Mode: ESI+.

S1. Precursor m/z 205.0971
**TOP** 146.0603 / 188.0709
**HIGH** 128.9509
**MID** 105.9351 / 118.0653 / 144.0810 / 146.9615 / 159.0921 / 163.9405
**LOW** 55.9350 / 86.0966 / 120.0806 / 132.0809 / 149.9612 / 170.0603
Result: C11H12N2O2, seen as [M+H]+. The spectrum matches Tryptophan, NC(Cc1c[nH]c2ccccc12)C(=O)O (MSI level 2). The isomer O=C(O)CNCc1c[nH]c2ccccc12 fits about as well. Belongs to Organoheterocyclic compounds > Indoles and derivatives. tR 0.9 min.
Fragment ions: 188.0709 C11H10NO2+; 170.0603 C11H8NO+; 159.0921 C10H11N2+; 146.0603 C9H8NO+; 144.0810 C10H10N+; 132.0809 C9H10N+; 118.0653 C8H8N+

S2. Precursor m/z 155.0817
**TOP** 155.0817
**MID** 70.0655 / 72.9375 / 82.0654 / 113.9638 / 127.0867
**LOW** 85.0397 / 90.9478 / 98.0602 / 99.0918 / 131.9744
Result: [M+H]+ of C7H10N2O2: Cyclo-prolylglycine, O=C1NCC(=O)N2CCCC12, or an isomer much like it. Likely class: Carboxylic acids and derivatives. tR 1.0 min.
Fragment ions: 155.0817 C7H11N2O2+ precursor; 127.0867 C6H11N2O+; 99.0918 C5H11N2+; 98.0602 C5H8NO+; 85.0397 C3H5N2O+; 82.0654 C5H8N+; 70.0655 C4H8N+
Ranked candidates for C7H10N2O2 [M+H]+: 0.90 Cyclo-prolylglycine, O=C1NCC(=O)N2CCCC12; 0.10 other

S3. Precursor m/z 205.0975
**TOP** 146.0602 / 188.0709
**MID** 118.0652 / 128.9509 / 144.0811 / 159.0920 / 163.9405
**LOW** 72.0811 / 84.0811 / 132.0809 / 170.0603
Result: [M+H]+ of Tryptophan (C11H12N2O2); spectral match. NC(Cc1c[nH]c2ccccc12)C(=O)O Ambiguous: O=C(O)CNCc1c[nH]c2ccccc12 fits too. Belongs to Organoheterocyclic compounds > Indoles and derivatives. tR 1.0 min.
Fragment ions: 188.0709 C11H10NO2+; 170.0603 C11H8NO+; 159.0920 C10H11N2+; 146.0602 C9H8NO+; 144.0811 C10H10N+; 132.0809 C9H10N+; 118.0652 C8H8N+

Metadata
Organism: Blautia obeum
Mass spectrometer: Q Exactive
Time: 120 h
Setting: anaerobic culture
Method: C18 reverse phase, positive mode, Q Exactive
Extract: methanol-water (1:1)
Medium: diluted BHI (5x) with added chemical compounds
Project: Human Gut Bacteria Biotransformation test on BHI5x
